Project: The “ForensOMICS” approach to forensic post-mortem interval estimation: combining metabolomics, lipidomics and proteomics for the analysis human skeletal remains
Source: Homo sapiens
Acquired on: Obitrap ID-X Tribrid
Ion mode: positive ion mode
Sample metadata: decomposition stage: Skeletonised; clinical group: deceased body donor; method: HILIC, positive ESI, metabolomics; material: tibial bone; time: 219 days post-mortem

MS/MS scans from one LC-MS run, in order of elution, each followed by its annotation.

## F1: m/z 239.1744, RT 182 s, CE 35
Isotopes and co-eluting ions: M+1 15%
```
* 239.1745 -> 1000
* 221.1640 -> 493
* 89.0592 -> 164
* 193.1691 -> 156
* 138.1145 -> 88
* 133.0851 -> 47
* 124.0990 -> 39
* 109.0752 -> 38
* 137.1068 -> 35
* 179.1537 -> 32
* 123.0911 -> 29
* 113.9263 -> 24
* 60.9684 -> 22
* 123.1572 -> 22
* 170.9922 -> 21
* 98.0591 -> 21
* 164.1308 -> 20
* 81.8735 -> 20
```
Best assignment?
Likely formula C13H22N2O2 ([M+H]+, ion C13H23N2O2+). Estimated probability 0.86.
Peak assignments: 98.0591 C5H8NO+; 109.0752 C6H9N2+; 123.0911 C7H11N2+; 137.1068 C8H13N2+; 179.1537 C11H19N2+ loss of C2H4O2; 193.1691 C12H21N2+ loss of CH2O2; 221.1640 C13H21N2O+ loss of H2O; 239.1745 C13H23N2O2+ precursor
Chance of each structure for C13H22N2O2 [M+H]+: 10-(1H-imidazol-5-yl)decanoic acid, O=C(O)CCCCCCCCCc1cnc[nH]1 (0.28); 9-(1-methylimidazol-2-yl)nonanoic acid, Cn1ccnc1CCCCCCCCC(=O)O (0.08); other (0.64)

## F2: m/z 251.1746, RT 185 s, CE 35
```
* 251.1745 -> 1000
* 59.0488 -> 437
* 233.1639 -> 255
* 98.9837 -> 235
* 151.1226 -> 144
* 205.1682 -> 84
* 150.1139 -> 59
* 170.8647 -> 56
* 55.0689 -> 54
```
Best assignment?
Composition C14H23N2O2+; not identified further. Estimated probability 0.92.
Peak assignments: 59.0488 C3H7O+; 150.1139 C9H14N2+•; 151.1226 C9H15N2+; 205.1682 C13H21N2+ loss of CH2O2; 233.1639 C14H21N2O+ loss of H2O; 251.1745 C14H23N2O2+ precursor

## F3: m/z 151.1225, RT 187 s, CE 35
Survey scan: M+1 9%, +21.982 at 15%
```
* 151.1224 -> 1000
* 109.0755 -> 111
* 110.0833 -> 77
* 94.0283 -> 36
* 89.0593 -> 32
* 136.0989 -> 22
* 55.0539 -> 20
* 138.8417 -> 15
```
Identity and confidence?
Composition C9H15N2+; not identified further. Estimated probability 0.99.
Peak assignments: 55.0539 C4H7+ loss of C5H8N2; 109.0755 C6H9N2+ loss of C3H6; 136.0989 C8H12N2+•; 151.1224 C9H15N2+ precursor

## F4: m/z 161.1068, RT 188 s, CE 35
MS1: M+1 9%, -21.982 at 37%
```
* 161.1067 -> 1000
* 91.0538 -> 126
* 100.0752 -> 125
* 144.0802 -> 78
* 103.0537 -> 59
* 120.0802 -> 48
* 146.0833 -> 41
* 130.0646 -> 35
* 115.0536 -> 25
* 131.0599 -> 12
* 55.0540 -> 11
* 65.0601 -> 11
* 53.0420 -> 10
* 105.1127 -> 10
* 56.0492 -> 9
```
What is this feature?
Composition C10H13N2+; not identified further. Estimated probability 0.98.
Peak assignments: 55.0540 C4H7+; 56.0492 C3H6N+; 91.0538 C7H7+ loss of C3H6N2; 103.0537 C8H7+ loss of C2H6N2; 115.0536 C9H7+ loss of CH6N2; 120.0802 C8H10N+ loss of C2H3N; 130.0646 C9H8N+ loss of CH5N; 131.0599 C8H7N2+ loss of C2H6; 144.0802 C10H10N+ loss of NH3; 146.0833 C9H10N2+•; 161.1067 C10H13N2+ precursor

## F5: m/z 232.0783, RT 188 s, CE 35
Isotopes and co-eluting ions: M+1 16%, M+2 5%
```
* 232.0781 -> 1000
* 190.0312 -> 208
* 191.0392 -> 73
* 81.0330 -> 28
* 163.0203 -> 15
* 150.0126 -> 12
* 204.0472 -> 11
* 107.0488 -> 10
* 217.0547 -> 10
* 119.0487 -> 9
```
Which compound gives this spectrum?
Composition C13H14NOS+; not identified further. Estimated probability 0.99.
Peak assignments: 81.0330 C5H5O+; 107.0488 C7H7O+; 119.0487 C8H7O+; 163.0203 C9H7OS+ loss of C4H7N; 190.0312 C10H8NOS+ loss of C3H6; 191.0392 C10H9NOS+•; 204.0472 C11H10NOS+ loss of C2H4; 232.0781 C13H14NOS+ precursor

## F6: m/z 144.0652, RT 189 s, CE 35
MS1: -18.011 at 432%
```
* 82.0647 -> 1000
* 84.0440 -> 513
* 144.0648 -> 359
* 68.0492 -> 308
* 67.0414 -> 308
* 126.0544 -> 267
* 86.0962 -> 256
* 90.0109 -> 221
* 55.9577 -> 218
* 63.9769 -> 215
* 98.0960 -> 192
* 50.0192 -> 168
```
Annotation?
Composition C6H10NO3+; not identified further. May be an in-source fragment. Estimated probability 0.97.
Peak assignments: 68.0492 C4H6N+ loss of C2H4O3; 82.0647 C5H8N+ loss of CH2O3; 84.0440 C4H6NO+ loss of C2H4O2; 126.0544 C6H8NO2+ loss of H2O; 144.0648 C6H10NO3+ precursor

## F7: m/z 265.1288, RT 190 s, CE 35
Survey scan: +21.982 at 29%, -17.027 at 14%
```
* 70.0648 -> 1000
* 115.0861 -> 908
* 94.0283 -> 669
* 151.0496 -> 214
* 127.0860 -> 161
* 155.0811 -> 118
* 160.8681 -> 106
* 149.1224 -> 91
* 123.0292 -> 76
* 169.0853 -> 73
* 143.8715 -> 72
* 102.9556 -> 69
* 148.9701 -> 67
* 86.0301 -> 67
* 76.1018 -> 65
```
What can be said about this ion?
Likely formula C12H16N4O3 ([M+H]+, ion C12H17N4O3+). Likely class: Carboxylic acids and derivatives. Estimated probability 0.93.
Peak assignments: 70.0648 C4H8N+; 94.0283 C5H4NO+; 115.0861 C5H11N2O+; 123.0292 C4H3N4O+; 127.0860 C6H11N2O+; 151.0496 C7H7N2O2+; 155.0811 C7H11N2O2+; 169.0853 C9H13O3+ loss of C3H4N4

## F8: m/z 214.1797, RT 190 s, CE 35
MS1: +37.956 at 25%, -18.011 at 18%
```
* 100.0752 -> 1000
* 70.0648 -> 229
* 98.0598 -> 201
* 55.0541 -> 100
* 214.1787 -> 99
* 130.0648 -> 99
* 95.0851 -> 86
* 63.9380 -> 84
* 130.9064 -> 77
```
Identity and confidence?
Composition C12H24NO2+; not identified further. Estimated probability 0.97.
Peak assignments: 55.0541 C4H7+; 70.0648 C4H8N+; 95.0851 C7H11+; 98.0598 C5H8NO+; 100.0752 C5H10NO+; 214.1787 C12H24NO2+ precursor

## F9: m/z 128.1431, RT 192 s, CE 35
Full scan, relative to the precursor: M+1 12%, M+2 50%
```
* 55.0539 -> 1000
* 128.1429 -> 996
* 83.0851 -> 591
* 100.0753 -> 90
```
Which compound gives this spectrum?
Composition C8H18N+; not identified further. Likely class: Organonitrogen compounds. Estimated probability 1.00.
Peak assignments: 55.0539 C4H7+ loss of C4H11N; 83.0851 C6H11+ loss of C2H7N; 128.1429 C8H18N+ precursor

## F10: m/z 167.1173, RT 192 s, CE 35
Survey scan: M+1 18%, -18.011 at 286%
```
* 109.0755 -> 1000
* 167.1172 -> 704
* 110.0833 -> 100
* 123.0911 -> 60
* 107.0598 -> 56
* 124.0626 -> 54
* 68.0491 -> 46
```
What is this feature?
Likely formula C9H14N2O ([M+H]+, ion C9H15N2O+). Estimated probability 0.72.
Peak assignments: 68.0491 C4H6N+ loss of C5H9NO; 107.0598 C6H7N2+ loss of C3H8O; 109.0755 C6H9N2+ loss of C3H6O; 123.0911 C7H11N2+ loss of C2H4O; 167.1172 C9H15N2O+ precursor

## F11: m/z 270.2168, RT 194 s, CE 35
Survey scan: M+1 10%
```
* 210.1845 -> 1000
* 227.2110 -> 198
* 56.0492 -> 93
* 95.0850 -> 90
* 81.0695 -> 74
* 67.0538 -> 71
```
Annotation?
Composition C14H28N3O2+; not identified further. Estimated probability 0.97.
Peak assignments: 56.0492 C3H6N+; 67.0538 C5H7+; 81.0695 C6H9+; 95.0850 C7H11+; 210.1845 C13H24NO+ loss of CH4N2O; 227.2110 C13H27N2O+ loss of HNCO

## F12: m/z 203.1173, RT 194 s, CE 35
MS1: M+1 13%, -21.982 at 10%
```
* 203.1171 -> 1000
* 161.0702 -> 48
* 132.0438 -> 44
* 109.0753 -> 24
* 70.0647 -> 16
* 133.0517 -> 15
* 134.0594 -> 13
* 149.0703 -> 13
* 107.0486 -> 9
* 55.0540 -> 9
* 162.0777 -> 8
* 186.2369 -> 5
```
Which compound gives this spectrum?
Composition C12H15N2O+; not identified further. Estimated probability 0.99.
Peak assignments: 55.0540 C4H7+; 70.0647 C4H8N+; 107.0486 C7H7O+ loss of C5H8N2; 109.0753 C6H9N2+ loss of C6H6O; 132.0438 C8H6NO+ loss of C4H9N; 133.0517 C8H7NO+•; 134.0594 C8H8NO+ loss of C4H7N; 149.0703 C8H9N2O+ loss of C4H6; 161.0702 C9H9N2O+ loss of C3H6; 162.0777 C9H10N2O+•; 203.1171 C12H15N2O+ precursor

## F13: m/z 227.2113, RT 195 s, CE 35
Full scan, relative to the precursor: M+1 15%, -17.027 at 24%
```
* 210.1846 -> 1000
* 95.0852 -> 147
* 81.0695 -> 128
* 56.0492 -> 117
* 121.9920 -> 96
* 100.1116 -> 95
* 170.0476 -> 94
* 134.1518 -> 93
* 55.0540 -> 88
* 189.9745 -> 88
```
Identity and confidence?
Composition C13H27N2O+; not identified further. Estimated probability 0.98.
Peak assignments: 55.0540 C4H7+; 56.0492 C3H6N+; 81.0695 C6H9+; 95.0852 C7H11+; 100.1116 C6H14N+; 210.1846 C13H24NO+ loss of NH3

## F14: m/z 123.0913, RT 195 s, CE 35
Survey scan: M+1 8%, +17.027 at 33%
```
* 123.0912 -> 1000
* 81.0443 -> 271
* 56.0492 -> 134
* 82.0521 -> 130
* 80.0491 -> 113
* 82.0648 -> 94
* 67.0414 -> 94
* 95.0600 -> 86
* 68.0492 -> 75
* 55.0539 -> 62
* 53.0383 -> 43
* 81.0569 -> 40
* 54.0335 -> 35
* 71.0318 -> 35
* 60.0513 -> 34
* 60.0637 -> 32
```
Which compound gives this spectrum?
Composition C7H11N2+; not identified further. Estimated probability 1.00.
Peak assignments: 53.0383 C4H5+ loss of C3H6N2; 54.0335 C3H4N+ loss of C4H7N; 55.0539 C4H7+ loss of C3H4N2; 56.0492 C3H6N+ loss of C4H5N; 68.0492 C4H6N+ loss of C3H5N; 80.0491 C5H6N+ loss of C2H5N; 81.0443 C4H5N2+ loss of C3H6; 82.0648 C5H8N+ loss of C2H3N; 95.0600 C5H7N2+ loss of C2H4; 123.0912 C7H11N2+ precursor

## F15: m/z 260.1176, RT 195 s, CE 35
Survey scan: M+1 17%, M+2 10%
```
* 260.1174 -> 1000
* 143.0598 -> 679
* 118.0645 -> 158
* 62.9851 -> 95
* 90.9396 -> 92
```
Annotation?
Composition C17H14N3+; not identified further. Estimated probability 0.93.
Peak assignments: 118.0645 C8H8N+; 143.0598 C9H7N2+; 260.1174 C17H14N3+ precursor

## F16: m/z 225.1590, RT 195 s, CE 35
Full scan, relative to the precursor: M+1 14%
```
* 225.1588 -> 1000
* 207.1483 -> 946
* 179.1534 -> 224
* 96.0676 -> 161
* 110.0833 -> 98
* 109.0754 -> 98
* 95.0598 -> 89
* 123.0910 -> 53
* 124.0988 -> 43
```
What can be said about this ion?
Likely formula C12H20N2O2 ([M+H]+, ion C12H21N2O2+). Likely class: Fatty Acyls. Estimated probability 0.98.
Peak assignments: 95.0598 C5H7N2+; 109.0754 C6H9N2+; 123.0910 C7H11N2+; 179.1534 C11H19N2+ loss of CH2O2; 207.1483 C12H19N2O+ loss of H2O; 225.1588 C12H21N2O2+ precursor
Chance of each structure for C12H20N2O2 [M+H]+: 8-(1-methylimidazol-2-yl)octanoic acid, Cn1ccnc1CCCCCCCC(=O)O (0.50); other (0.50)

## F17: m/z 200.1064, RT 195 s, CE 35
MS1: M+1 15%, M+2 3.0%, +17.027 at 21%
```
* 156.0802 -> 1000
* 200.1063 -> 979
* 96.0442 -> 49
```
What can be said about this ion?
Composition C13H14NO+; not identified further. Estimated probability 0.95.
Peak assignments: 96.0442 C5H6NO+; 156.0802 C11H10N+ loss of C2H4O; 200.1063 C13H14NO+ precursor

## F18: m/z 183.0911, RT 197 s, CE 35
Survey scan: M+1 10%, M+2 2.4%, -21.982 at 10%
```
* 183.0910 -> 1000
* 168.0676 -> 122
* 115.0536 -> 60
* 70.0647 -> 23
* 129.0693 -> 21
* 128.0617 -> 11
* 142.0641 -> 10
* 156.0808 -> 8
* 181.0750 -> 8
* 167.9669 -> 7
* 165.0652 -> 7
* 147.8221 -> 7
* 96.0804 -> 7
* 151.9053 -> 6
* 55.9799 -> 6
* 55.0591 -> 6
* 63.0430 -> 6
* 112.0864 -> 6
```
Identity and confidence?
Likely formula C12H10N2 ([M+H]+, ion C12H11N2+). Estimated probability 0.96.
Peak assignments: 115.0536 C9H7+ loss of C3H4N2; 129.0693 C10H9+ loss of C2H2N2; 142.0641 C10H8N+ loss of C2H3N; 156.0808 C11H10N+ loss of HCN; 168.0676 C11H8N2+•; 183.0910 C12H11N2+ precursor
Chance of each structure for C12H10N2 [M+H]+: Harman, Cc1nccc2c1[nH]c1ccccc12 (0.30); other (0.70)

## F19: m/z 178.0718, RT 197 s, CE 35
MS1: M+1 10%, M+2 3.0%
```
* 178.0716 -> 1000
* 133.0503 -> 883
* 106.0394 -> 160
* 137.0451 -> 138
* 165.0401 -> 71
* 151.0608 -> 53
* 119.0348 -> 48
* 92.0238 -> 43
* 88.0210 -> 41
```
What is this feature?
Likely formula C7H7N5O ([M+H]+, ion C7H8N5O+). Estimated probability 0.89.
Peak assignments: 92.0238 C4H2N3+ loss of C3H6N2O; 106.0394 C5H4N3+ loss of C2H4N2O; 119.0348 C5H3N4+ loss of C2H5NO; 133.0503 C6H5N4+ loss of CH3NO; 137.0451 C5H5N4O+ loss of C2H3N; 151.0608 C6H7N4O+ loss of HCN; 178.0716 C7H8N5O+ precursor
Chance of each structure for C7H7N5O [M+H]+: 2-Amino-4-hydroxypteridine, Cc1cnc2[nH]c(=N)nc(O)c2n1 (0.10); 2-(methylamino)-1H-pteridin-4-one, CNc1nc(=O)c2nccnc2[nH]1 (0.05); other (0.85)

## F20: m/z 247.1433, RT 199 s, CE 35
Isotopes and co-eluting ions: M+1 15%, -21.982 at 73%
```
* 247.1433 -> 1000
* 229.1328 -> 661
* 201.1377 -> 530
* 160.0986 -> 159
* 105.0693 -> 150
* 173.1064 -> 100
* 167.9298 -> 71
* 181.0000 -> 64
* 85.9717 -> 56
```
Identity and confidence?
Composition C14H19N2O2+; not identified further. Estimated probability 0.99.
Peak assignments: 105.0693 C8H9+; 160.0986 C10H12N2+•; 173.1064 C11H13N2+ loss of C3H6O2; 201.1377 C13H17N2+ loss of CH2O2; 229.1328 C14H17N2O+ loss of H2O; 247.1433 C14H19N2O2+ precursor

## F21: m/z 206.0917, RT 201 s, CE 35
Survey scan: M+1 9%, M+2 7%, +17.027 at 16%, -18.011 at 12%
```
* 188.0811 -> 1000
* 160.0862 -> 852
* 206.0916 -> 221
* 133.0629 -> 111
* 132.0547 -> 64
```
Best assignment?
Likely formula C10H11N3O2 ([M+H]+, ion C10H12N3O2+). Estimated probability 0.98.
Peak assignments: 132.0547 C7H6N3+ loss of C3H6O2; 133.0629 C7H7N3+•; 160.0862 C9H10N3+ loss of CH2O2; 188.0811 C10H10N3O+ loss of H2O; 206.0916 C10H12N3O2+ precursor
Chance of each structure for C10H11N3O2 [M+H]+: 4-(1H-imidazo[4,5-b]pyridin-2-yl)butanoic acid, O=C(O)CCCc1nc2ncccc2[nH]1 (0.46); other (0.54)

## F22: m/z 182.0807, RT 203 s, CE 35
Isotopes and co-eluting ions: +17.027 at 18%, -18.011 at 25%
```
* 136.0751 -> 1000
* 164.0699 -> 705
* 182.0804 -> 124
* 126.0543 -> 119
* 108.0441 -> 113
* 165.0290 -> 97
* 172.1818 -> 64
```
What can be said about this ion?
Likely formula C9H11NO3 ([M+H]+, ion C9H12NO3+). Estimated probability 0.97.
Peak assignments: 108.0441 C6H6NO+ loss of C3H6O2; 126.0543 C6H8NO2+ loss of C3H4O; 136.0751 C8H10NO+ loss of CH2O2; 164.0699 C9H10NO2+ loss of H2O; 182.0804 C9H12NO3+ precursor

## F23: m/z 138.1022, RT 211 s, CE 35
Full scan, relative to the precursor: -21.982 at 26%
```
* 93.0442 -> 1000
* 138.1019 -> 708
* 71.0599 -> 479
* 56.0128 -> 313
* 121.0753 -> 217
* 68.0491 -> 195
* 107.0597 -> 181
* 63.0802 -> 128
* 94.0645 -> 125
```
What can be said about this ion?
Likely formula C7H11N3 ([M+H]+, ion C7H12N3+). Estimated probability 0.95.
Peak assignments: 68.0491 C4H6N+ loss of C3H6N2; 71.0599 C3H7N2+ loss of C4H5N; 93.0442 C5H5N2+ loss of C2H7N; 94.0645 C6H8N+ loss of CH4N2; 107.0597 C6H7N2+ loss of CH5N; 121.0753 C7H9N2+ loss of NH3; 138.1019 C7H12N3+ precursor
Chance of each structure for C7H11N3 [M+H]+: N,N-dimethyl-1H-pyrrole-2-carboximidamide, CN(C)C(=N)c1ccc[nH]1 (0.36); other (0.64)

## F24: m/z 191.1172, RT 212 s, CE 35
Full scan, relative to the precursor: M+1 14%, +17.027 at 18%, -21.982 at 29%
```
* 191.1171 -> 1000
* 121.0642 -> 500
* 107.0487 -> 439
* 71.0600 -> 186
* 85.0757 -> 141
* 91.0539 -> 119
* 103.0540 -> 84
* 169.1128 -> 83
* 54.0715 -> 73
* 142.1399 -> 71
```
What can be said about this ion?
Composition C11H15N2O+; not identified further. Estimated probability 0.99.
Peak assignments: 71.0600 C3H7N2+; 85.0757 C4H9N2+; 91.0539 C7H7+; 103.0540 C8H7+ loss of C3H8N2O; 107.0487 C7H7O+ loss of C4H8N2; 121.0642 C8H9O+ loss of C3H6N2; 191.1171 C11H15N2O+ precursor
Chance of each structure for C11H14N2O [M+H]+: 4-[2-(4,5-dihydro-1H-imidazol-2-yl)ethyl]phenol, Oc1ccc(CCC2=NCCN2)cc1 (0.23); other (0.77)

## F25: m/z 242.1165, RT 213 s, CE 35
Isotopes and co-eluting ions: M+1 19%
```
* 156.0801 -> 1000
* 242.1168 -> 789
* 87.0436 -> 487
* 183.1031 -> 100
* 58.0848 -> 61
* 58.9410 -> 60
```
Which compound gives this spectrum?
Composition C15H16NO2+; not identified further. Estimated probability 0.98.
Peak assignments: 87.0436 C4H7O2+; 156.0801 C11H10N+ loss of C4H6O2; 242.1168 C15H16NO2+ precursor

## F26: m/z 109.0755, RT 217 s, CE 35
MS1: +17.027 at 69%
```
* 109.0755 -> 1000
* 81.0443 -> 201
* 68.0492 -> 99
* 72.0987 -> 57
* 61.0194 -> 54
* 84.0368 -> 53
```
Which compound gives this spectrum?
Composition C6H9N2+; not identified further. Estimated probability 0.95.
Peak assignments: 68.0492 C4H6N+ loss of C2H3N; 81.0443 C4H5N2+ loss of C2H4; 109.0755 C6H9N2+ precursor

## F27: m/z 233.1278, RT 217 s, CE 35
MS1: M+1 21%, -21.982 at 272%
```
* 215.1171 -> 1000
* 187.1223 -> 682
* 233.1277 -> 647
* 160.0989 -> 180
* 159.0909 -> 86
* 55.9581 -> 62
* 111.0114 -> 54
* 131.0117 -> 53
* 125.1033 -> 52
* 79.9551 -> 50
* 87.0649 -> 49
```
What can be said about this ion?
Likely formula C13H16N2O2 ([M+H]+, ion C13H17N2O2+). Likely class: Benzimidazoles. Estimated probability 0.98.
Peak assignments: 159.0909 C10H11N2+ loss of C3H6O2; 160.0989 C10H12N2+•; 187.1223 C12H15N2+ loss of CH2O2; 215.1171 C13H15N2O+ loss of H2O; 233.1277 C13H17N2O2+ precursor

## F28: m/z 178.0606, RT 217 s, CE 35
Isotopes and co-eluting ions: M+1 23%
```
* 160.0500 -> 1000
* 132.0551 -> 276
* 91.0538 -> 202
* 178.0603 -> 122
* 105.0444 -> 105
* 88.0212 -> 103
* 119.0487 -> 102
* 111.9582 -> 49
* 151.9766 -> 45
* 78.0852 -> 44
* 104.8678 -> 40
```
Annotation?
Likely formula C8H7N3O2 ([M+H]+, ion C8H8N3O2+). Estimated probability 0.72.
Peak assignments: 91.0538 C7H7+ loss of CHN3O2; 105.0444 C6H5N2+ loss of C2H3NO2; 132.0551 C7H6N3+ loss of CH2O2; 160.0500 C8H6N3O+ loss of H2O; 178.0603 C8H8N3O2+ precursor

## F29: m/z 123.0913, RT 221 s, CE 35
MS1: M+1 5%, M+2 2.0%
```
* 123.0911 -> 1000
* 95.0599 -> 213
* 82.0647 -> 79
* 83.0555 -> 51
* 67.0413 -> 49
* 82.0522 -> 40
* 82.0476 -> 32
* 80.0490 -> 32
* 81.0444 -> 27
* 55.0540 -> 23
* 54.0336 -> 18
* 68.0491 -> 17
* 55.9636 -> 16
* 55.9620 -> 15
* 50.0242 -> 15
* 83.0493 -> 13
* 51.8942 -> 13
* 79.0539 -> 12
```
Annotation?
Composition C7H11N2+; not identified further. Estimated probability 1.00.
Peak assignments: 54.0336 C3H4N+ loss of C4H7N; 55.0540 C4H7+ loss of C3H4N2; 68.0491 C4H6N+ loss of C3H5N; 79.0539 C6H7+ loss of CH4N2; 80.0490 C5H6N+ loss of C2H5N; 81.0444 C4H5N2+ loss of C3H6; 82.0647 C5H8N+ loss of C2H3N; 95.0599 C5H7N2+ loss of C2H4; 123.0911 C7H11N2+ precursor
